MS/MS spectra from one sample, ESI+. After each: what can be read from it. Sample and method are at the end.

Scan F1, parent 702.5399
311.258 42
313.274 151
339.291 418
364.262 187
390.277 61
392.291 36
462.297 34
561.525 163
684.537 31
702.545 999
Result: Likely formula C39H76NO7P ([M+H]+, ion C39H77NO7P+). Class: Glycerophospholipids. (p = 1.00). Retention 434 s.
Peaks:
- 311.258 = C19H35O3+
- 313.274 = C19H37O3+
- 339.291 = C21H39O3+
- 390.277 = C20H41NO4P+
- 392.291 = C20H43NO4P+
- 462.297 = C23H45NO6P+
- 561.525 = C37H69O3+
- 684.537 = C39H75NO6P+ (H2O lost)
- 702.545 = C39H77NO7P+ (precursor)

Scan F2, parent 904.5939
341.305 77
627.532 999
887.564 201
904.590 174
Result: Likely formula C47H83O13P ([M+NH4]+, ion C47H87NO13P+). Class: Glycerophospholipids. (p = 0.99). Retention 354 s.
Peaks:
- 341.305 = C21H41O3+
- 627.532 = C41H71O4+
- 887.564 = C47H84O13P+ (NH3 lost)
- 904.590 = C47H87NO13P+ (precursor)

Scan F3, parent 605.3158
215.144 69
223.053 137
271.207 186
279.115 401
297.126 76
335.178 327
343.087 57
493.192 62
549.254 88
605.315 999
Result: [M+H]+ of C33H50O6P2. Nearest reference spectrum Bis (2,4-di-tert-butylphenyl) pentaerythritol diphosphite, O1CC2(COP1Oc1ccc(C(C)(C)C)cc1C(C)(C)C)COP(Oc1ccc(C(C)(C)C)cc1C(C)(C)C)OC2; the fit is partial, so an isomer is as likely. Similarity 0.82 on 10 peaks. Retention 440 s.
Peaks:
- 215.144 = C15H19O+
- 271.207 = C19H27O+
- 335.178 = C19H28O3P+
- 605.315 = C33H51O6P2+ (precursor)

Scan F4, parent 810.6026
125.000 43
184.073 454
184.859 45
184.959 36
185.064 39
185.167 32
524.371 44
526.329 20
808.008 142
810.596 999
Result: Fragments are those of a phosphatidylcholine. Mass fits PC 38:4, C46H84NO8P, as [M+H]+. Retention 411 s.
Peaks:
- 125.000 = C2H6O4P+
- 184.073 = C5H15NO4P+
- 524.371 = C26H55NO7P+
- 526.329 = C28H49NO6P+
- 810.596 = C46H85NO8P+ (precursor)

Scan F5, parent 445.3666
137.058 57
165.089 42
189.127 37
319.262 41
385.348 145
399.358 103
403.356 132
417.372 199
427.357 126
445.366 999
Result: Ion formula C29H49O3+; adduct and structure open. (p = 0.97). Retention 299 s.
Chance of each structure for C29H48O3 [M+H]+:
- CC(=O)Oc1cc(C)c2c(c1)CCC(C)(CCCC(C)CCCC(C)CCCC(C)C)O2, p=0.17
- CC(=CCC1=C(C)C(=O)C2(C)OC2(C)C1=O)CCCC(C)CCCC(C)CCCC(C)C, p=0.05
- Cc1c(C)c2c(c(C)c1O)CC(=O)C(C)(CCCC(C)CCCC(C)CCCC(C)C)O2, p=0.03
- not listed, p=0.75
Peaks:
- 189.127 = C13H17O+
- 319.262 = C21H35O2+
- 385.348 = C27H45O+ (C2H4O2 lost)
- 403.356 = C27H47O2+ (C2H2O lost)
- 417.372 = C28H49O2+ (CO lost)
- 427.357 = C29H47O2+ (H2O lost)
- 445.366 = C29H49O3+ (precursor)

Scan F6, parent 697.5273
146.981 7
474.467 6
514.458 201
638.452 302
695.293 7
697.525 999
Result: Lipid SM 32:1;O2 (C37H75N2O6P, [M+Na]+); chains and positions are not fixed. (p = 0.96). Retention 310 s.
Peaks:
- 638.452 = C34H66NNaO6P+ (C3H9N lost)
- 697.525 = C37H75N2NaO6P+ (precursor)

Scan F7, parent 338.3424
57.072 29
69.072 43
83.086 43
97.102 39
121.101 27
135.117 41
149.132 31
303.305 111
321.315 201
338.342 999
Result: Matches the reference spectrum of FA 22:1 amide: C22H43NO, ion [M+H]+. Belongs to fatty acid amide. Retention 271 s.
Peaks:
- 83.086 = C6H11+
- 97.102 = C7H13+
- 121.101 = C9H13+
- 135.117 = C10H15+
- 149.132 = C11H17+
- 303.305 = C22H39+ (H2O + NH3 lost)
- 321.315 = C22H41O+ (NH3 lost)
- 338.342 = C22H44NO+ (precursor)

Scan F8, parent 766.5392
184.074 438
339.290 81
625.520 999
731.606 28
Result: Ion formula C43H77NO8P+; adduct and structure open. Class: Glycerophospholipids. (p = 1.00). Retention 394 s.
Peaks:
- 184.074 = C5H15NO4P+
- 339.290 = C21H39O3+
- 625.520 = C41H69O4+

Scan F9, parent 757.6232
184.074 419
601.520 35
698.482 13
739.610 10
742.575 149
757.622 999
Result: SM 38:2;O2, C43H85N2O6P, [M+H]+; sphingomyelin by its class-specific fragments. Only the total of carbons and double bonds is known. Retention 401 s.
Peaks:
- 184.074 = C5H15NO4P+
- 757.622 = C43H86N2O6P+ (precursor)

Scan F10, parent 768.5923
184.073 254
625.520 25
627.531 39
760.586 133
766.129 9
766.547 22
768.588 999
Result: Lipid: PC O-36:4 (C44H82NO7P, [M+H]+). Retention 404 s.
Peaks:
- 184.073 = C5H15NO4P+
- 768.588 = C44H83NO7P+ (precursor)

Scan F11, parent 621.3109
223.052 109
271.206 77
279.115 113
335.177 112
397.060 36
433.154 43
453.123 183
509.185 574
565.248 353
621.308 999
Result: Likely formula C33H50O7P2 ([M+H]+, ion C33H51O7P2+). Class: Benzene and substituted derivatives. (p = 0.95). Retention 283 s.
Chance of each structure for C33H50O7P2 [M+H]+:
- CC(C)(C)c1ccc(OP2OCC3(CO2)COP(=O)(Oc2ccc(C(C)(C)C)cc2C(C)(C)C)OC3)c(C(C)(C)C)c1, p=0.30
- CC(C)(C)c1ccc(OP2(=O)OCC3(CO2)COP(=O)(c2ccc(C(C)(C)C)cc2C(C)(C)C)OC3)c(C(C)(C)C)c1 (in silico), p=0.04
- not listed, p=0.66
Peaks:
- 223.052 = C11H12O3P+
- 271.206 = C19H27O+
- 279.115 = C15H20O3P+
- 397.060 = C17H19O7P2+
- 433.154 = C19H31O7P2+
- 453.123 = C21H27O7P2+
- 509.185 = C25H35O7P2+
- 565.248 = C29H43O7P2+ (C4H8 lost)
- 621.308 = C33H51O7P2+ (precursor)

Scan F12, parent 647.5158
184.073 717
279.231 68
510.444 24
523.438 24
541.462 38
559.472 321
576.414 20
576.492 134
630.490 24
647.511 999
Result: Fragments are those of a sphingomyelin. Mass fits SM 30:1;O2, C35H71N2O6P, as [M+H]+. Sum composition; the individual chains are not resolved. Retention 264 s.
Peaks:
- 184.073 = C5H15NO4P+
- 279.231 = C18H31O2+
- 647.511 = C35H72N2O6P+ (precursor)

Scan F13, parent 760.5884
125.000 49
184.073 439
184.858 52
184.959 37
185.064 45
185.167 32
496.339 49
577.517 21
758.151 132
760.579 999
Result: Fragments are those of a phosphatidylcholine. Mass fits PC 34:1, C42H82NO8P, as [M+H]+. Retention 403 s.
Peaks:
- 125.000 = C2H6O4P+
- 184.073 = C5H15NO4P+
- 496.339 = C24H51NO7P+
- 577.517 = C37H69O4+
- 760.579 = C42H83NO8P+ (precursor)

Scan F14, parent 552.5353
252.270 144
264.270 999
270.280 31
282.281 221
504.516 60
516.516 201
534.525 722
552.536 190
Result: Fragments are those of a ceramide. Mass fits Cer 18:1;O2/17:0, C35H69NO3, as [M+H]+. Retention 429 s.
Peaks:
- 252.270 = C17H34N+
- 264.270 = C18H34N+
- 282.281 = C18H36NO+
- 504.516 = C34H66NO+ (CH4O2 lost)
- 516.516 = C35H66NO+ (2 H2O lost)
- 534.525 = C35H68NO2+ (H2O lost)
- 552.536 = C35H70NO3+ (precursor)

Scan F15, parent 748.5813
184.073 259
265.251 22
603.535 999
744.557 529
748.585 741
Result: No annotation. Retention 419 s.

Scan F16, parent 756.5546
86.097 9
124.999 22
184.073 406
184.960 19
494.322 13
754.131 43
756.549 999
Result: phosphatidylcholine; PC 34:3; C42H78NO8P; [M+H]+. Retention 348 s.
Peaks:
- 124.999 = C2H6O4P+
- 184.073 = C5H15NO4P+
- 756.549 = C42H79NO8P+ (precursor)

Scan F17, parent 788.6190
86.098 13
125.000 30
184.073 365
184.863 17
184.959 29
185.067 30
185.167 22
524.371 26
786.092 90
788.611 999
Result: Fragments are those of a phosphatidylcholine. Mass fits PC 36:1, C44H86NO8P, as [M+H]+. Sum composition; the individual chains are not resolved. Retention 446 s.
Peaks:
- 125.000 = C2H6O4P+
- 184.073 = C5H15NO4P+
- 524.371 = C26H55NO7P+
- 788.611 = C44H87NO8P+ (precursor)

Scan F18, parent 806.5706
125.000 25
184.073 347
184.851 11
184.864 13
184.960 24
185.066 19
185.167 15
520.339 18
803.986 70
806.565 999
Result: Lipid: PC 38:6 (C46H80NO8P, [M+H]+). Retention 356 s.
Peaks:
- 125.000 = C2H6O4P+
- 184.073 = C5H15NO4P+
- 520.339 = C26H51NO7P+
- 806.565 = C46H81NO8P+ (precursor)

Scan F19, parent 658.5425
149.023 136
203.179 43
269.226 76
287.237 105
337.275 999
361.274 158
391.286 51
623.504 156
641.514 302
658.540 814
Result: [M+NH4]+ of DG 18:2_20:4, C41H68O5 (rule-based lipid annotation). Retention 437 s.
Peaks:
- 149.023 = C8H5O3+
- 203.179 = C15H23+
- 269.226 = C20H29+
- 287.237 = C20H31O+
- 337.275 = C21H37O3+
- 361.274 = C23H37O3+
- 391.286 = C24H39O4+
- 623.504 = C41H67O4+ (H2O + NH3 lost)
- 641.514 = C41H69O5+ (NH3 lost)
- 658.540 = C41H72NO5+ (precursor)

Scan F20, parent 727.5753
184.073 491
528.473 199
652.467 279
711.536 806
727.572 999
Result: Lipid: SM 36:3;O2 (C41H79N2O6P, [M+H]+). Retention 338 s.
Peaks:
- 184.073 = C5H15NO4P+
- 727.572 = C41H80N2O6P+ (precursor)

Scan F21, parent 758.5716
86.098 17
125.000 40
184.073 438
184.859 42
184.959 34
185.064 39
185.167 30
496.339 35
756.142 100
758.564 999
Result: PC 34:2, C42H80NO8P, [M+H]+; phosphatidylcholine by its class-specific fragments. Sum composition; the individual chains are not resolved. Retention 375 s.
Peaks:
- 125.000 = C2H6O4P+
- 184.073 = C5H15NO4P+
- 496.339 = C24H51NO7P+
- 758.564 = C42H81NO8P+ (precursor)

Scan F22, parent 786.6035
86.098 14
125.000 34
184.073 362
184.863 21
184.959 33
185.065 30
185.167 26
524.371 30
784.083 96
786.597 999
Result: Level 3: PC 36:2 | C44H84NO8P | [M+H]+. Retention 413 s.
Peaks:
- 125.000 = C2H6O4P+
- 184.073 = C5H15NO4P+
- 524.371 = C26H55NO7P+
- 786.597 = C44H85NO8P+ (precursor)

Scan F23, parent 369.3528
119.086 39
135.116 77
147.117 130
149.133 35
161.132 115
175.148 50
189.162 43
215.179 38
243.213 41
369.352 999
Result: Ion formula C27H45+; adduct and structure open. Class: Steroids and steroid derivatives. (p = 1.00). Retention 365 s.
Peaks:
- 119.086 = C9H11+
- 135.116 = C10H15+
- 147.117 = C11H15+
- 149.133 = C11H17+
- 161.132 = C12H17+
- 175.148 = C13H19+
- 215.179 = C16H23+
- 369.352 = C27H45+ (precursor)

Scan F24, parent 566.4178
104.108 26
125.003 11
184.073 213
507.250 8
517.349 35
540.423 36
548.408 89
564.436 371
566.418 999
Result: Lipid: LPC 21:0 (C29H60NO7P, [M+H]+). Retention 234 s.
Peaks:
- 184.073 = C5H15NO4P+
- 548.408 = C29H59NO6P+ (H2O lost)
- 566.418 = C29H61NO7P+ (precursor)

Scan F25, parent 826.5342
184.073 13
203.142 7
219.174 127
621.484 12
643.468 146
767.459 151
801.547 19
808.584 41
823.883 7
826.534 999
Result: Likely formula C46H78NO8P ([M+Na]+, ion C46H78NNaO8P+). (p = 0.95). Retention 339 s.
Peaks:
- 219.174 = C15H23O+
- 767.459 = C43H69NaO8P+ (C3H9N lost)
- 826.534 = C46H78NNaO8P+ (precursor)

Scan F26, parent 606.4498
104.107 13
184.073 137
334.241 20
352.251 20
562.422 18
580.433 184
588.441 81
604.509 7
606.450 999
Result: LPC 24:1, C32H64NO7P, [M+H]+; lysophosphatidylcholine by its class-specific fragments. Retention 259 s.
Peaks:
- 104.107 = C5H14NO+
- 184.073 = C5H15NO4P+
- 562.422 = C30H61NO6P+ (C2H4O lost)
- 580.433 = C30H63NO7P+ (C2H2 lost)
- 588.441 = C32H63NO6P+ (H2O lost)
- 606.450 = C32H65NO7P+ (precursor)

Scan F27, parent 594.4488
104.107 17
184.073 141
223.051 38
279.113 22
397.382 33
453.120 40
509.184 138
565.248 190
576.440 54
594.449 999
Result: LPC 23:0, C31H64NO7P, [M+H]+; lysophosphatidylcholine by its class-specific fragments. Branching and the place of the chain on the backbone are not determined. Retention 286 s.
Peaks:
- 104.107 = C5H14NO+
- 184.073 = C5H15NO4P+
- 223.051 = C11H12O3P+
- 279.113 = C15H20O3P+
- 397.382 = C29H49+
- 576.440 = C31H63NO6P+ (H2O lost)
- 594.449 = C31H65NO7P+ (precursor)

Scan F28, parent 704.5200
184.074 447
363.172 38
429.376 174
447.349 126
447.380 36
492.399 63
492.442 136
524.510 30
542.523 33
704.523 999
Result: [M+H]+ of PC 30:1, C38H74NO8P (rule-based lipid annotation). Retention 333 s.
Peaks:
- 184.074 = C5H15NO4P+
- 447.380 = C29H51O3+
- 492.442 = C31H58NO3+
- 704.523 = C38H75NO8P+ (precursor)

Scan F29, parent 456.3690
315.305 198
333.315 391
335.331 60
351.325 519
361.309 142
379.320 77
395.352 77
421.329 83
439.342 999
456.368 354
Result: Likely formula C26H46O5 ([M+NH4]+, ion C26H50NO5+). Class: Fatty Acyls. (p = 0.99). Retention 242 s.
Chance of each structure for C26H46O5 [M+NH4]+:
- CCCCCCCCCCCCCCCCCC=C1CC(CO)(COC(C)=O)OC1=O, p=0.46
- not listed, p=0.54
Peaks:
- 315.305 = C23H39+
- 333.315 = C23H41O+
- 335.331 = C23H43O+
- 351.325 = C23H43O2+
- 361.309 = C24H41O2+ (C2H9NO3 lost)
- 379.320 = C24H43O3+ (C2H7NO2 lost)
- 395.352 = C25H47O3+ (CH3NO2 lost)
- 421.329 = C26H45O4+ (H2O + NH3 lost)
- 439.342 = C26H47O5+ (NH3 lost)
- 456.368 = C26H50NO5+ (precursor)

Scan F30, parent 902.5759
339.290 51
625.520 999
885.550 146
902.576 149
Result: Likely formula C47H81O13P ([M+NH4]+, ion C47H85NO13P+). Class: Glycerophospholipids. (p = 1.00). Retention 321 s.
Peaks:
- 339.290 = C21H39O3+
- 885.550 = C47H82O13P+ (NH3 lost)
- 902.576 = C47H85NO13P+ (precursor)

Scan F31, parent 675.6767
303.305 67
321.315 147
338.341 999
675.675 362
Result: Ion formula C44H87N2O2+; adduct and structure open. Class: Fatty Acyls. (p = 0.98). Retention 272 s.
Peaks:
- 303.305 = C22H39+
- 321.315 = C22H41O+
- 338.341 = C22H44NO+
- 675.675 = C44H87N2O2+ (precursor)

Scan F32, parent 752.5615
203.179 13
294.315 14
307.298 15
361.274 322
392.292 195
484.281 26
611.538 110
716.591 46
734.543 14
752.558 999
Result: Lipid PE O-38:5 (C43H78NO7P, [M+H]+); chains and positions are not fixed. (p = 0.99). Retention 443 s.
Peaks:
- 294.315 = C20H40N+
- 307.298 = C21H39O+
- 361.274 = C23H37O3+
- 392.292 = C20H43NO4P+
- 484.281 = C25H43NO6P+
- 611.538 = C41H71O3+
- 734.543 = C43H77NO6P+ (H2O lost)
- 752.558 = C43H79NO7P+ (precursor)

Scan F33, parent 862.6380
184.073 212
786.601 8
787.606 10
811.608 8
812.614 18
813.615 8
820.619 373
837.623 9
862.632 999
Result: [M+H]+ of PC 42:6, C50H88NO8P (rule-based lipid annotation). Retention 426 s.
Peaks:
- 184.073 = C5H15NO4P+
- 812.614 = C46H87NO8P+ (C4H2 lost)
- 820.619 = C48H87NO7P+ (C2H2O lost)
- 862.632 = C50H89NO8P+ (precursor)

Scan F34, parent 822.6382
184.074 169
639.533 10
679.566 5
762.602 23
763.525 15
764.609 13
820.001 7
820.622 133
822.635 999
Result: Level 3: PC O-40:5 | C48H88NO7P | [M+H]+. Retention 436 s.
Peaks:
- 184.074 = C5H15NO4P+
- 822.635 = C48H89NO7P+ (precursor)

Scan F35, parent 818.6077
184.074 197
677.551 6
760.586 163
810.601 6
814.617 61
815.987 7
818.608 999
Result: Level 3: PC O-40:7 | C48H84NO7P | [M+H]+. Retention 402 s.
Peaks:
- 184.074 = C5H15NO4P+
- 818.608 = C48H85NO7P+ (precursor)

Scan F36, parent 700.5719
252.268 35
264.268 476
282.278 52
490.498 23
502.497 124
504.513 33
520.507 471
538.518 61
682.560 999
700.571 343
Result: HexCer 18:1;O2/16:0, C40H77NO8, [M+H]+; hexosylceramide by its class-specific fragments. Retention 373 s.
Peaks:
- 264.268 = C18H34N+
- 282.278 = C18H36NO+
- 502.497 = C34H64NO+
- 520.507 = C34H66NO2+
- 538.518 = C34H68NO3+
- 682.560 = C40H76NO7+ (H2O lost)
- 700.571 = C40H78NO8+ (precursor)

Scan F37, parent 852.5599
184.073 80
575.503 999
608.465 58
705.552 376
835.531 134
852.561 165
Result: PI 34:2, C43H79O13P, [M+NH4]+; phosphatidylinositol by its class-specific fragments. Retention 315 s.
Peaks:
- 575.503 = C37H67O4+
- 608.465 = C32H67NO7P+
- 705.552 = C39H77O10+
- 835.531 = C43H80O13P+ (NH3 lost)
- 852.561 = C43H83NO13P+ (precursor)

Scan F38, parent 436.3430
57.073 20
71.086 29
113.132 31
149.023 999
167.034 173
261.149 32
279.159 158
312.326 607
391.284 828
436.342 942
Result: Ion formula C26H46NO4+; adduct and structure open. (p = 1.00). Retention 241 s.
Peaks:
- 149.023 = C8H5O3+
- 167.034 = C8H7O4+
- 279.159 = C16H23O4+
- 312.326 = C20H42NO+
- 391.284 = C24H39O4+ (C2H7N lost)
- 436.342 = C26H46NO4+ (precursor)

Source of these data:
Sample origin: Mus musculus
Sample: time: 10 months; material: plasma; treatment: maternal control diet plus BPA
Study: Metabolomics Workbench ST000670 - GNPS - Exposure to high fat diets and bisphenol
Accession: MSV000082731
